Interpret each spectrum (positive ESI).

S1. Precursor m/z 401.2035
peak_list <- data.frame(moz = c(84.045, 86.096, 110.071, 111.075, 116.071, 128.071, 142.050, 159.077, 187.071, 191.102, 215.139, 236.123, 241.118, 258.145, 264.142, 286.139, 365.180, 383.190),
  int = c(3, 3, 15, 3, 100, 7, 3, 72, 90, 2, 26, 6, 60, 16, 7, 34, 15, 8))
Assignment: Ion C17H29N4O7+, likely [M+H]+ of C17H28N4O7; structure open. It comes off at 1.4 min.
Assigned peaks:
- 286.139 C12H20N3O5+ loss of C5H9NO2
- 258.145 C11H20N3O4+ loss of C6H9NO3
- 241.118 C11H17N2O4+ loss of C6H12N2O3
- 236.123 C8H18N3O5+ loss of C9H11NO2
- 215.139 C10H19N2O3+ loss of C7H10N2O4
- 187.071 C7H11N2O4+
- 159.077 C6H11N2O3+
- 128.071 C6H10NO2+
- 116.071 C5H10NO2+
- 110.071 C5H8N3+

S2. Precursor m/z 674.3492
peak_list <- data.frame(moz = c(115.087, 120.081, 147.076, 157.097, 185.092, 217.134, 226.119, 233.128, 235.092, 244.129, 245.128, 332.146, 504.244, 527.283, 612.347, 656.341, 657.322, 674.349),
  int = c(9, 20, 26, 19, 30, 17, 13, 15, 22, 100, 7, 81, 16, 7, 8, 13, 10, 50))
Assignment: Ion C30H49N7NaO9+, likely [M+Na]+ of C30H49N7O9; structure open. This ion alone may not settle the call. It comes off at 2.0 min.
Assigned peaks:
- 674.349 C30H49N7NaO9+ precursor
- 657.322 C30H46N6NaO9+ loss of NH3
- 656.341 C30H47N7NaO8+ loss of H2O
- 612.347 C29H47N7NaO6+ loss of CH2O3
- 245.128 C14H17N2O2+
- 226.119 C10H16N3O3+
- 217.134 C13H17N2O+
- 185.092 C8H13N2O3+
- 157.097 C7H13N2O2+
- 147.076 C5H11N2O3+
- 120.081 C8H10N+
- 115.087 C5H11N2O+

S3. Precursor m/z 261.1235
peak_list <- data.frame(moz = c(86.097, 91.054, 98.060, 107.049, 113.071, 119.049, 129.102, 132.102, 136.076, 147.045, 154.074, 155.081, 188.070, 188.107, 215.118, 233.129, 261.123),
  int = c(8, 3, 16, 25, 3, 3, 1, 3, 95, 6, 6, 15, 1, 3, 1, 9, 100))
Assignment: Formula C14H16N2O3, ion [M+H]+. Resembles cyclo(tyrosyl-prolyl) (O=C1C(Cc2ccc(O)cc2)N=C(O)C2CCCN12) but not peak for peak; possibly an isomer. It comes off at 1.7 min.
Assigned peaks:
- 261.123 C14H17N2O3+ precursor
- 233.129 C13H17N2O2+ loss of CO
- 188.107 C12H14NO+ loss of C2H3NO2
- 155.081 C7H11N2O2+ loss of C7H6O
- 147.045 C9H7O2+ loss of C5H10N2O
- 136.076 C8H10NO+ loss of C6H7NO2
- 119.049 C8H7O+ loss of C6H10N2O2
- 113.071 C5H9N2O+ loss of C9H8O2
- 107.049 C7H7O+ loss of C7H10N2O2
- 98.060 C5H8NO+ loss of C9H9NO2

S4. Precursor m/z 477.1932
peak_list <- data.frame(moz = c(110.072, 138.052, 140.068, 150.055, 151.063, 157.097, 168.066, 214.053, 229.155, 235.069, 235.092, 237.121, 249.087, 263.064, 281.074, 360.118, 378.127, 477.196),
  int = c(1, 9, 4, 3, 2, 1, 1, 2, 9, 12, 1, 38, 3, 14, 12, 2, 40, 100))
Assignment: Ion formula C20H30N4NaO8+; adduct and structure open. May be an in-source fragment. It comes off at 1.7 min.
Assigned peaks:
- 477.196 C20H30N4NaO8+ precursor
- 378.127 C15H21N3NaO7+ loss of C5H9NO
- 249.087 C12H13N2O4+
- 237.121 C10H18N2NaO3+
- 235.069 C9H12N2NaO4+
- 229.155 C11H21N2O3+
- 150.055 C8H8NO2+
- 140.068 C5H11NNaO2+
- 138.052 C5H9NNaO2+

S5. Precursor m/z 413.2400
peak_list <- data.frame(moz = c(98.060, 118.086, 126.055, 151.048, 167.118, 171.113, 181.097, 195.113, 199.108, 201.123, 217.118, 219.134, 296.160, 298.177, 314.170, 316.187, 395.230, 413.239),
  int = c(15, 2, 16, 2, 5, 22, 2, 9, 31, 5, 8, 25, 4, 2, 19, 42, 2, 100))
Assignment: Ion C19H33N4O6+, likely [M+H]+ of C19H32N4O6; structure open. It comes off at 1.4 min.
Ranked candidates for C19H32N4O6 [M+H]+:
- CC(C)C(NC(=O)C(NC(=O)C1CCCN1C(=O)C1CCCN1)C(C)O)C(=O)O (in silico): 0.22
- none of these: 0.78
Assigned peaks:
- 413.239 C19H33N4O6+ precursor
- 395.230 C19H31N4O5+ loss of H2O
- 316.187 C14H26N3O5+ loss of C5H7NO
- 314.170 C14H24N3O5+ loss of C5H9NO
- 298.177 C14H24N3O4+ loss of C5H9NO2
- 296.160 C14H22N3O4+ loss of C5H11NO2
- 219.134 C9H19N2O4+ loss of C10H14N2O2
- 217.118 C9H17N2O4+ loss of C10H16N2O2
- 201.123 C9H17N2O3+
- 199.108 C9H15N2O3+
- 195.113 C10H15N2O2+
- 181.097 C9H13N2O2+
- 171.113 C8H15N2O2+
- 167.118 C9H15N2O+
- 126.055 C6H8NO2+
- 118.086 C5H12NO2+
- 98.060 C5H8NO+

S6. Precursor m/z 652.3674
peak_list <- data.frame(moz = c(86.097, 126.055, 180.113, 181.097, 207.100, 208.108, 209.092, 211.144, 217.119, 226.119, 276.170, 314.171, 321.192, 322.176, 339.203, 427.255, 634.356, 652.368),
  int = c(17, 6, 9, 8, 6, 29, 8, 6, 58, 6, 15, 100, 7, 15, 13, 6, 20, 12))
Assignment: Ion C30H50N7O9+, likely [M+H]+ of C30H49N7O9; structure open. It comes off at 1.8 min.
Ranked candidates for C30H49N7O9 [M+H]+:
- CC(C)CC(NC(=O)C1CCCN1C(=O)C(N)CCC(N)=O)C(=O)N1CCCC1C(=O)N1CCCC1C(=O)NC(C(=O)O)C(C)O (in silico): 0.16
- none of these: 0.84
Assigned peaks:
- 652.368 C30H50N7O9+ precursor
- 634.356 C30H48N7O8+ loss of H2O
- 427.255 C20H35N4O6+
- 314.171 C14H24N3O5+
- 276.170 C15H22N3O2+
- 226.119 C10H16N3O3+
- 217.119 C9H17N2O4+
- 211.144 C11H19N2O2+
- 209.092 C10H13N2O3+
- 208.108 C10H14N3O2+
- 181.097 C9H13N2O2+
- 180.113 C9H14N3O+
- 126.055 C6H8NO2+
- 86.097 C5H12N+

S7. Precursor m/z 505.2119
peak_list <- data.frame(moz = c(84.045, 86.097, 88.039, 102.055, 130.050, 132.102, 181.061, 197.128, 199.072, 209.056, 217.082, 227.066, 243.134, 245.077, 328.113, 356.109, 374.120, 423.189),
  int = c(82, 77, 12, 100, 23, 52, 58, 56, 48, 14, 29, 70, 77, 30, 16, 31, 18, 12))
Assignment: Ion C20H33N4O11+, likely [M+H]+ of C20H32N4O11; structure open. Class: Polypeptides. It comes off at 1.5 min.
Assigned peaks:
- 374.120 C14H20N3O9+ loss of C6H13NO2
- 356.109 C14H18N3O8+ loss of C6H15NO3
- 328.113 C13H18N3O7+ loss of C7H15NO4
- 245.077 C9H13N2O6+
- 243.134 C11H19N2O4+
- 227.066 C9H11N2O5+
- 217.082 C8H13N2O5+
- 209.056 C9H9N2O4+
- 199.072 C8H11N2O4+
- 197.128 C10H17N2O2+
- 181.061 C8H9N2O3+
- 132.102 C6H14NO2+
- 130.050 C5H8NO3+
- 102.055 C4H8NO2+
- 88.039 C3H6NO2+
- 86.097 C5H12N+
- 84.045 C4H6NO+

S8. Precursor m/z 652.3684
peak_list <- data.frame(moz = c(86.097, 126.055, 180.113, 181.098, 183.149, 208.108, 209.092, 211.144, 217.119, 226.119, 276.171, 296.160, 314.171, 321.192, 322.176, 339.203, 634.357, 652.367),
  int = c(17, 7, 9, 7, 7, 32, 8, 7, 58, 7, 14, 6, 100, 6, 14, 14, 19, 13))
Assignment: Ion C30H50N7O9+, likely [M+H]+ of C30H49N7O9; structure open. It comes off at 2.0 min.
Ranked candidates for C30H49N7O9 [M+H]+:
- CC(C)CC(NC(=O)C1CCCN1C(=O)C(N)CCC(N)=O)C(=O)N1CCCC1C(=O)N1CCCC1C(=O)NC(C(=O)O)C(C)O (in silico): 0.16
- none of these: 0.84
Assigned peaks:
- 652.367 C30H50N7O9+ precursor
- 634.357 C30H48N7O8+ loss of H2O
- 322.176 C16H24N3O4+
- 314.171 C14H24N3O5+
- 296.160 C14H22N3O4+
- 276.171 C15H22N3O2+
- 226.119 C10H16N3O3+
- 217.119 C9H17N2O4+
- 211.144 C11H19N2O2+
- 209.092 C10H13N2O3+
- 208.108 C10H14N3O2+
- 183.149 C10H19N2O+
- 181.098 C9H13N2O2+
- 180.113 C9H14N3O+
- 126.055 C6H8NO2+
- 86.097 C5H12N+

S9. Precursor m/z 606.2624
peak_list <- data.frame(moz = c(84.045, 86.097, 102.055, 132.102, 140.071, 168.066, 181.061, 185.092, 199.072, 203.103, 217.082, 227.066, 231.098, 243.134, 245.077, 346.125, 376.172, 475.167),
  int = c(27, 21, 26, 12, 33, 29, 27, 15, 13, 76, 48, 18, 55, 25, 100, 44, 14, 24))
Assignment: Ion C24H40N5O13+, likely [M+H]+ of C24H39N5O13; structure open. It comes off at 1.7 min.
Assigned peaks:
- 475.167 C18H27N4O11+ loss of C6H13NO2
- 376.172 C15H26N3O8+
- 346.125 C13H20N3O8+
- 245.077 C9H13N2O6+
- 243.134 C11H19N2O4+
- 231.098 C9H15N2O5+
- 227.066 C9H11N2O5+
- 217.082 C8H13N2O5+
- 203.103 C8H15N2O4+
- 199.072 C8H11N2O4+
- 185.092 C8H13N2O3+
- 181.061 C8H9N2O3+
- 168.066 C8H10NO3+
- 140.071 C7H10NO2+
- 132.102 C6H14NO2+
- 102.055 C4H8NO2+
- 86.097 C5H12N+
- 84.045 C4H6NO+

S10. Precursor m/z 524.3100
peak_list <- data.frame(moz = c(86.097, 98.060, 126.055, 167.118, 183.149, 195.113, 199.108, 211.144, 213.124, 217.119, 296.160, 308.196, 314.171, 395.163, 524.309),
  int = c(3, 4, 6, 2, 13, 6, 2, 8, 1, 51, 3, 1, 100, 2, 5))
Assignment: Ion C25H42N5O7+, likely [M+H]+ of C25H41N5O7; structure open. It comes off at 1.9 min.
Ranked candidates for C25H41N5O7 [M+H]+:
- CCC(C)C(NC(=O)C1CCCN1)C(=O)N1CCCC1C(=O)N1CCCC1C(=O)NC(C(=O)O)C(C)O (in silico): 0.16
- CC(C)CC(NC(=O)C1CCCN1)C(=O)N1CCCC1C(=O)N1CCCC1C(=O)NC(C(=O)O)C(C)O (in silico): 0.08
- none of these: 0.76
Assigned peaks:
- 524.309 C25H42N5O7+ precursor
- 314.171 C14H24N3O5+
- 217.119 C9H17N2O4+
- 211.144 C11H19N2O2+
- 195.113 C10H15N2O2+
- 183.149 C10H19N2O+
- 126.055 C6H8NO2+
- 98.060 C5H8NO+

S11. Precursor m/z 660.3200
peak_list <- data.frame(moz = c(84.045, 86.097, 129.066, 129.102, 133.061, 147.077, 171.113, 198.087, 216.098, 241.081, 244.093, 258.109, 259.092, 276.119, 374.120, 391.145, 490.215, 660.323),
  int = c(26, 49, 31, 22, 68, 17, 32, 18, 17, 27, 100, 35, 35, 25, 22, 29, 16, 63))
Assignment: Ion C27H46N7O12+, likely [M+H]+ of C27H45N7O12; structure open. It comes off at 1.6 min.
Assigned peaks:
- 660.323 C27H46N7O12+ precursor
- 490.215 C19H32N5O10+ loss of C8H14N2O2
- 374.120 C14H20N3O9+
- 276.119 C10H18N3O6+
- 259.092 C10H15N2O6+
- 241.081 C10H13N2O5+
- 216.098 C8H14N3O4+
- 198.087 C8H12N3O3+
- 171.113 C8H15N2O2+
- 147.077 C5H11N2O3+
- 133.061 C4H9N2O3+
- 129.102 C6H13N2O+
- 129.066 C5H9N2O2+
- 86.097 C5H12N+
- 84.045 C4H6NO+

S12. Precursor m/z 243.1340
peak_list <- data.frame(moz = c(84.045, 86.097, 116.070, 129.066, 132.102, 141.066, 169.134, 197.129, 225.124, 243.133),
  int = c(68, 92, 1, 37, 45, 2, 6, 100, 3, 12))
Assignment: Ion formula C11H19N2O4+; adduct and structure open. It comes off at 1.8 min.
Assigned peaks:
- 243.133 C11H19N2O4+ precursor
- 197.129 C10H17N2O2+ loss of CH2O2
- 169.134 C9H17N2O+ loss of C2H2O3
- 132.102 C6H14NO2+ loss of C5H5NO2
- 129.066 C5H9N2O2+ loss of C6H10O2
- 86.097 C5H12N+ loss of C6H7NO4
- 84.045 C4H6NO+ loss of C7H13NO3

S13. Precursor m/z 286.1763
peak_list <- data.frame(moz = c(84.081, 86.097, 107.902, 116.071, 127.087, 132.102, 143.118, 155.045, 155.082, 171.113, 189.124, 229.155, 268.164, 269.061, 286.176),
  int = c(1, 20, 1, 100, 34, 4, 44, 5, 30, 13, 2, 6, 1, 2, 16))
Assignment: Ion C13H24N3O4+, likely [M+H]+ of C13H23N3O4; structure open. It comes off at 1.5 min.
Ranked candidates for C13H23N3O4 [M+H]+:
- Gly-Leu-Pro, CC(C)CC(NC(=O)CN)C(=O)N1CCCC1C(=O)O: 0.15
- Gly-Ile-Pro, CCC(C)C(NC(=O)CN)C(=O)N1CCCC1C(=O)O: 0.05
- none of these: 0.80
Assigned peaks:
- 286.176 C13H24N3O4+ precursor
- 229.155 C11H21N2O3+ loss of C2H3NO
- 171.113 C8H15N2O2+ loss of C5H9NO2
- 155.082 C7H11N2O2+ loss of C6H13NO2
- 155.045 C6H7N2O3+ loss of C7H17NO
- 143.118 C7H15N2O+ loss of C6H9NO3
- 132.102 C6H14NO2+ loss of C7H10N2O2
- 127.087 C6H11N2O+ loss of C7H13NO3
- 116.071 C5H10NO2+ loss of C8H14N2O2
- 86.097 C5H12N+

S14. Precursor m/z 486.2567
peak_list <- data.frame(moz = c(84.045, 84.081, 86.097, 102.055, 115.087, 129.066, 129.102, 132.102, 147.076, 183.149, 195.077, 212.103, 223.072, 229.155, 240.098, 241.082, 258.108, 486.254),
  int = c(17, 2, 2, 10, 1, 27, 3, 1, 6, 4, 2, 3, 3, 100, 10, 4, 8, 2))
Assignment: Ion formula C21H36N5O8+; adduct and structure open. It comes off at 1.5 min.
Assigned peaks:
- 486.254 C21H36N5O8+ precursor
- 258.108 C10H16N3O5+
- 241.082 C10H13N2O5+
- 240.098 C10H14N3O4+
- 229.155 C11H21N2O3+
- 147.076 C5H11N2O3+
- 129.066 C5H9N2O2+
- 102.055 C4H8NO2+
- 84.045 C4H6NO+

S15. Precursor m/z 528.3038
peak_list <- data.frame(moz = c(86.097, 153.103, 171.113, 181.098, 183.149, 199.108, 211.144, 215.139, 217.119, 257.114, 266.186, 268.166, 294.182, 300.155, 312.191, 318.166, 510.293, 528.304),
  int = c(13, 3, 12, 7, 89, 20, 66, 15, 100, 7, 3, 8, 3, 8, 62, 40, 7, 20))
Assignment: Ion C24H42N5O8+, likely [M+H]+ of C24H41N5O8; structure open. It comes off at 1.4 min.
Ranked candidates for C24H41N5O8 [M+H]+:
- CC(C)CC(NC(=O)C1CCCN1)C(=O)NC(C(=O)N1CCCC1C(=O)NC(C(=O)O)C(C)O)C(C)O (in silico): 0.13
- CCC(C)C(NC(=O)C1CCCN1)C(=O)NC(C(=O)N1CCCC1C(=O)NC(C(=O)O)C(C)O)C(C)O (in silico): 0.05
- none of these: 0.82
Assigned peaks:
- 528.304 C24H42N5O8+ precursor
- 510.293 C24H40N5O7+ loss of H2O
- 318.166 C13H24N3O6+
- 312.191 C15H26N3O4+
- 300.155 C13H22N3O5+
- 268.166 C13H22N3O3+
- 257.114 C11H17N2O5+
- 217.119 C9H17N2O4+
- 215.139 C10H19N2O3+
- 211.144 C11H19N2O2+
- 199.108 C9H15N2O3+
- 183.149 C10H19N2O+
- 181.098 C9H13N2O2+
- 171.113 C8H15N2O2+
- 86.097 C5H12N+

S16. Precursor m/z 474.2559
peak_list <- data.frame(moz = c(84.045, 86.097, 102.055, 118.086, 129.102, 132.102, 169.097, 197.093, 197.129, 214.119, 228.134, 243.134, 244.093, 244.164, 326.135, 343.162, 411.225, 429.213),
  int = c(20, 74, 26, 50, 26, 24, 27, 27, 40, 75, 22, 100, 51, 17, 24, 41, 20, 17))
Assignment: Ion C20H36N5O8+, likely [M+H]+ of C20H35N5O8; structure open. It comes off at 1.6 min.
Ranked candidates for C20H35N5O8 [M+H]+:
- CC(C)CC(NC(=O)C(CCC(=O)O)NC(=O)C(CC(N)=O)NC(=O)C(N)C(C)C)C(=O)O (in silico): 0.10
- CCC(C)C(NC(=O)C(CCC(=O)O)NC(=O)C(CC(N)=O)NC(=O)C(N)C(C)C)C(=O)O (in silico): 0.05
- none of these: 0.85
Assigned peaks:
- 429.213 C19H31N3O8+•
- 411.225 C19H31N4O6+ loss of CH5NO2
- 343.162 C14H23N4O6+ loss of C6H13NO2
- 326.135 C14H20N3O6+ loss of C6H16N2O2
- 244.093 C9H14N3O5+
- 243.134 C11H19N2O4+
- 228.134 C10H18N3O3+
- 214.119 C9H16N3O3+
- 197.129 C10H17N2O2+
- 197.093 C9H13N2O3+
- 169.097 C8H13N2O2+
- 132.102 C6H14NO2+
- 129.102 C6H13N2O+
- 118.086 C5H12NO2+
- 102.055 C4H8NO2+
- 86.097 C5H12N+
- 84.045 C4H6NO+

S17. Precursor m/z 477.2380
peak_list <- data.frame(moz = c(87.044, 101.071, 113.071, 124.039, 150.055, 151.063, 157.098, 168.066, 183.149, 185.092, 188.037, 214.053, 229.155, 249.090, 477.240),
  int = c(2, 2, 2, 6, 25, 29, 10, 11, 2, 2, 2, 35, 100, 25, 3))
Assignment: Ion formula C20H37N4O7S+; adduct and structure open. Class: Polypeptides. It comes off at 1.5 min.
Assigned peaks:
- 477.240 C20H37N4O7S+ precursor
- 229.155 C11H21N2O3+
- 214.053 C9H12NO3S+
- 168.066 C8H10NO3+
- 157.098 C7H13N2O2+
- 151.063 C8H9NO2+•
- 150.055 C8H8NO2+
- 124.039 C6H6NO2+

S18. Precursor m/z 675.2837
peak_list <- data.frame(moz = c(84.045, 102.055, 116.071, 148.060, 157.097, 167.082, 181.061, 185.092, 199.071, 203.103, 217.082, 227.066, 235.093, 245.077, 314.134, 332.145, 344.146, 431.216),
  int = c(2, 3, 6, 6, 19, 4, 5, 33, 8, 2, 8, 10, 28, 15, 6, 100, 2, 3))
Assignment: Ion C27H43N6O14+, likely [M+H]+ of C27H42N6O14; structure open. Class: Polypeptides. It comes off at 1.4 min.
Assigned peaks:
- 314.134 C13H20N3O6+
- 245.077 C9H13N2O6+
- 235.093 C8H15N2O6+
- 227.066 C9H11N2O5+
- 217.082 C8H13N2O5+
- 199.071 C8H11N2O4+
- 185.092 C8H13N2O3+
- 181.061 C8H9N2O3+
- 157.097 C7H13N2O2+
- 148.060 C5H10NO4+
- 116.071 C5H10NO2+

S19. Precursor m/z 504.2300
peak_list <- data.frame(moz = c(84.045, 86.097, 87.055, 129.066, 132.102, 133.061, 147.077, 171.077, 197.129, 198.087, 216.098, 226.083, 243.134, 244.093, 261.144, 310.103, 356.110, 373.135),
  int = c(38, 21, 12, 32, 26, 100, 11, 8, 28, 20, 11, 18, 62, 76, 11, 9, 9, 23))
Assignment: Ion C20H34N5O10+, likely [M+H]+ of C20H33N5O10; structure open. It comes off at 1.4 min.
Assigned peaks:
- 373.135 C14H21N4O8+ loss of C6H13NO2
- 356.110 C14H18N3O8+ loss of C6H16N2O2
- 310.103 C13H16N3O6+ loss of C7H18N2O4
- 261.144 C11H21N2O5+
- 244.093 C9H14N3O5+
- 243.134 C11H19N2O4+
- 226.083 C9H12N3O4+
- 216.098 C8H14N3O4+
- 198.087 C8H12N3O3+
- 197.129 C10H17N2O2+
- 171.077 C7H11N2O3+
- 147.077 C5H11N2O3+
- 133.061 C4H9N2O3+
- 132.102 C6H14NO2+
- 129.066 C5H9N2O2+
- 87.055 C3H7N2O+
- 86.097 C5H12N+
- 84.045 C4H6NO+

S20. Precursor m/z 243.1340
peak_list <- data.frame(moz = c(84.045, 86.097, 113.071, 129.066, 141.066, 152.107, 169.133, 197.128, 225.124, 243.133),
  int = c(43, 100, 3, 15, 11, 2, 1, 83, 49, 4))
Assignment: Ion formula C11H19N2O4+; adduct and structure open. Class: Carboxylic acids and derivatives. It comes off at 1.7 min.
Assigned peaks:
- 243.133 C11H19N2O4+ precursor
- 225.124 C11H17N2O3+ loss of H2O
- 197.128 C10H17N2O2+ loss of CH2O2
- 141.066 C6H9N2O2+ loss of C5H10O2
- 129.066 C5H9N2O2+ loss of C6H10O2
- 86.097 C5H12N+ loss of C6H7NO4
- 84.045 C4H6NO+ loss of C7H13NO3

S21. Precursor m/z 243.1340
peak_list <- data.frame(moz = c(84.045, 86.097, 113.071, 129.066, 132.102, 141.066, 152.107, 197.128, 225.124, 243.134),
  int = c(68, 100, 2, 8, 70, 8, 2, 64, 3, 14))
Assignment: Ion formula C11H19N2O4+; adduct and structure open. May be an in-source fragment. It comes off at 1.9 min.
Assigned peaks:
- 243.134 C11H19N2O4+ precursor
- 197.128 C10H17N2O2+ loss of CH2O2
- 141.066 C6H9N2O2+ loss of C5H10O2
- 132.102 C6H14NO2+ loss of C5H5NO2
- 129.066 C5H9N2O2+ loss of C6H10O2
- 86.097 C5H12N+ loss of C6H7NO4
- 84.045 C4H6NO+ loss of C7H13NO3

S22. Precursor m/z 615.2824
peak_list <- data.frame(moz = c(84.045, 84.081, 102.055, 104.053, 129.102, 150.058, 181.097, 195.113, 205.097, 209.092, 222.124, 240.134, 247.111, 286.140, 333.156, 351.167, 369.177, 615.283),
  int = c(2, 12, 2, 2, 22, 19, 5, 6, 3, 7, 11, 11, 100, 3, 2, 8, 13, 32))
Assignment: Ion C26H43N6O9S+, likely [M+H]+ of C26H42N6O9S; structure open. Class: Polypeptides. It comes off at 1.4 min.
Ranked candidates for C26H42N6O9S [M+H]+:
- CSCCC(NC(=O)C1CCCN1C(=O)C(CCC(=O)O)NC(=O)C(CCCCN)NC(=O)C1CCC(=O)N1)C(=O)O (in silico): 0.23
- none of these: 0.77
Assigned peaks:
- 615.283 C26H43N6O9S+ precursor
- 369.177 C16H25N4O6+
- 351.167 C16H23N4O5+
- 240.134 C11H18N3O3+
- 222.124 C11H16N3O2+
- 209.092 C10H13N2O3+
- 195.113 C10H15N2O2+
- 181.097 C9H13N2O2+
- 150.058 C5H12NO2S+
- 129.102 C6H13N2O+
- 84.081 C5H10N+

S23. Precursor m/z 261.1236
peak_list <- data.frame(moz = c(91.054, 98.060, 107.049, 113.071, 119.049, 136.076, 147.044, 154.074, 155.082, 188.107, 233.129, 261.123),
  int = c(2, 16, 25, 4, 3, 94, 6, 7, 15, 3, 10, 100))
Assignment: [M+H]+, C14H16N2O3, O=C1C(Cc2ccc(O)cc2)N=C(O)C2CCCN12, cyclo(tyrosyl-prolyl) [level 2]. It comes off at 1.5 min.
Assigned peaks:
- 261.123 C14H17N2O3+ precursor
- 233.129 C13H17N2O2+ loss of CO
- 188.107 C12H14NO+ loss of C2H3NO2
- 155.082 C7H11N2O2+ (*C1N=C(O)C2CCCN2C1=O)
- 147.044 C9H7O2+ loss of C5H10N2O
- 136.076 C8H10NO+ tyrosine immonium
- 119.049 C8H7O+ loss of C6H10N2O2
- 113.071 C5H9N2O+ loss of C9H8O2
- 107.049 C7H7O+ hydroxybenzyl
- 98.060 C5H8NO+ loss of C9H9NO2

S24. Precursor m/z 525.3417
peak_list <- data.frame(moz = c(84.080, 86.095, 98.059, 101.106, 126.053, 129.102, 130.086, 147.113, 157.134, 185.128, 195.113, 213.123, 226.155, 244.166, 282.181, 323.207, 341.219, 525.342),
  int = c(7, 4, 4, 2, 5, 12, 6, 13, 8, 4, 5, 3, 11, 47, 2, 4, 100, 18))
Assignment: Ion C25H45N6O6+, likely [M+H]+ of C25H44N6O6; structure open. It comes off at 1.6 min.
Ranked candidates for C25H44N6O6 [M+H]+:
- CCC(C)C(NC(=O)C(C)N)C(=O)N1CCCC1C(=O)N1CCCC1C(=O)NC(CCCCN)C(=O)O (in silico): 0.15
- CC(C)CC(NC(=O)C(C)N)C(=O)N1CCCC1C(=O)N1CCCC1C(=O)NC(CCCCN)C(=O)O (in silico): 0.09
- none of these: 0.76
Assigned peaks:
- 525.342 C25H45N6O6+ precursor
- 341.219 C16H29N4O4+ loss of C9H16N2O2
- 323.207 C16H27N4O3+
- 244.166 C11H22N3O3+
- 226.155 C11H20N3O2+
- 195.113 C10H15N2O2+
- 157.134 C8H17N2O+
- 147.113 C6H15N2O2+
- 130.086 C6H12NO2+
- 129.102 C6H13N2O+

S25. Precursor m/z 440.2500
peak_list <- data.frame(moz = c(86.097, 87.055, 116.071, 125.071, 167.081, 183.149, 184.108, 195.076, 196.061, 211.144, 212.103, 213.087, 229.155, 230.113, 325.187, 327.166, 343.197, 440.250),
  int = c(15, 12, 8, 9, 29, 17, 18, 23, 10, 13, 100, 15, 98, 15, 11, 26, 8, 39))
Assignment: Ion C20H34N5O6+, likely [M+H]+ of C20H33N5O6; structure open. It comes off at 1.6 min.
Ranked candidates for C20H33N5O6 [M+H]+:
- CC(C)CC(N)C(=O)N1CCCC1C(=O)NC(CC(N)=O)C(=O)N1CCCC1C(=O)O (in silico): 0.06
- CCC(C)C(N)C(=O)N1CCCC1C(=O)NC(CC(N)=O)C(=O)N1CCCC1C(=O)O (in silico): 0.04
- none of these: 0.90
Assigned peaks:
- 440.250 C20H34N5O6+ precursor
- 343.197 C15H27N4O5+ loss of C5H7NO
- 327.166 C14H23N4O5+ loss of C6H11NO
- 325.187 C15H25N4O4+ loss of C5H9NO2
- 230.113 C9H16N3O4+
- 229.155 C11H21N2O3+
- 213.087 C9H13N2O4+
- 212.103 C9H14N3O3+
- 211.144 C11H19N2O2+
- 196.061 C9H10NO4+
- 195.076 C9H11N2O3+
- 184.108 C8H14N3O2+
- 183.149 C10H19N2O+
- 167.081 C8H11N2O2+
- 125.071 C6H9N2O+
- 116.071 C5H10NO2+
- 87.055 C3H7N2O+
- 86.097 C5H12N+

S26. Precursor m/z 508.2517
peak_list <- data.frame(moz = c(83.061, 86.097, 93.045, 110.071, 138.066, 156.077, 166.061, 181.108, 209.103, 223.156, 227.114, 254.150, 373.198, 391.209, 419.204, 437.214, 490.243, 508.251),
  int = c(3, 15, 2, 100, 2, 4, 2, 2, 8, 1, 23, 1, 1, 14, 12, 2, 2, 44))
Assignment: Ion C22H34N7O7+, likely [M+H]+ of C22H33N7O7; structure open. It comes off at 1.6 min.
Ranked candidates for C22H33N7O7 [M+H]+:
- CCC(C)C(NC(=O)CNC(=O)C1CCC(=O)N1)C(=O)NC(Cc1cnc[nH]1)C(=O)NC(C)C(=O)O (in silico): 0.21
- none of these: 0.79
Assigned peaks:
- 508.251 C22H34N7O7+ precursor
- 419.204 C19H27N6O5+ loss of C3H7NO2
- 391.209 C18H27N6O4+ loss of C4H7NO3
- 227.114 C9H15N4O3+
- 209.103 C9H13N4O2+
- 110.071 C5H8N3+
- 86.097 C5H12N+

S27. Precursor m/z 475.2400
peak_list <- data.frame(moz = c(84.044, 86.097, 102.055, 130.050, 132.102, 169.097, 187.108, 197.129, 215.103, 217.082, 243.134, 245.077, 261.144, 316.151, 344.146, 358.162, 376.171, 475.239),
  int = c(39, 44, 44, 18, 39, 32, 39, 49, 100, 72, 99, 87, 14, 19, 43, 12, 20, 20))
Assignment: Ion C20H35N4O9+, likely [M+H]+ of C20H34N4O9; structure open. It comes off at 1.8 min.
Assigned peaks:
- 475.239 C20H35N4O9+ precursor
- 376.171 C15H26N3O8+ loss of C5H9NO
- 358.162 C15H24N3O7+ loss of C5H11NO2
- 344.146 C14H22N3O7+ loss of C6H13NO2
- 316.151 C13H22N3O6+ loss of C7H13NO3
- 261.144 C11H21N2O5+
- 245.077 C9H13N2O6+
- 243.134 C11H19N2O4+
- 217.082 C8H13N2O5+
- 215.103 C9H15N2O4+
- 197.129 C10H17N2O2+
- 187.108 C8H15N2O3+
- 169.097 C8H13N2O2+
- 132.102 C6H14NO2+
- 130.050 C5H8NO3+
- 102.055 C4H8NO2+
- 86.097 C5H12N+
- 84.044 C4H6NO+

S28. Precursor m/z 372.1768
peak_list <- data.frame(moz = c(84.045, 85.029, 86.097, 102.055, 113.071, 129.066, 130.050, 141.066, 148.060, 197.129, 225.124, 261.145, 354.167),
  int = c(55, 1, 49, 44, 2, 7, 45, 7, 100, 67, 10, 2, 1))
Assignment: Ion C16H26N3O7+, likely [M+H]+ of C16H25N3O7; structure open. It comes off at 1.7 min.
Ranked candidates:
- CC(C)CC(NC(=O)C1CCC(=O)N1)C(=O)NC(CCC(=O)O)C(=O)O as [M+H]+ (in silico): 0.15
- Glu-Leu-Glu, CC(C)CC(NC(=O)C(N)CCC(=O)O)C(=O)NC(CCC(=O)O)C(=O)O as [M+H-H2O]+: 0.10
- none of these: 0.75
Assigned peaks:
- 225.124 C11H17N2O3+ loss of C5H9NO4
- 197.129 C10H17N2O2+ loss of C6H9NO5
- 148.060 C5H10NO4+
- 141.066 C6H9N2O2+
- 130.050 C5H8NO3+
- 129.066 C5H9N2O2+
- 102.055 C4H8NO2+
- 86.097 C5H12N+
- 84.045 C4H6NO+

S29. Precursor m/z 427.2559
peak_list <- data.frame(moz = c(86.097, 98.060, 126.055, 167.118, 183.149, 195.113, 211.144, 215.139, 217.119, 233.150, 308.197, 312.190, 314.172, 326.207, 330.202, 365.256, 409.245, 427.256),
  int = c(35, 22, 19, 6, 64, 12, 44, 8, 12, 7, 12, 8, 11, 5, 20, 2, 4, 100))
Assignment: Ion formula C20H35N4O6+; adduct and structure open. May be an in-source fragment. It comes off at 1.6 min.
Assigned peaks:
- 427.256 C20H35N4O6+ precursor
- 409.245 C20H33N4O5+ loss of H2O
- 330.202 C15H28N3O5+ loss of C5H7NO
- 326.207 C16H28N3O4+ loss of C4H7NO2
- 314.172 C14H24N3O5+ loss of C6H11NO
- 308.197 C16H26N3O3+ loss of C4H9NO3
- 233.150 C10H21N2O4+ loss of C10H14N2O2
- 217.119 C9H17N2O4+
- 215.139 C10H19N2O3+
- 211.144 C11H19N2O2+
- 195.113 C10H15N2O2+
- 183.149 C10H19N2O+
- 167.118 C9H15N2O+
- 126.055 C6H8NO2+
- 98.060 C5H8NO+
- 86.097 C5H12N+

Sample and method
Listed for the study as a whole: Pseudomonas, Bacillus
Mass spectrometer: Q Exactive
Time: 72 hours
Title: Pseud Bac timecourse
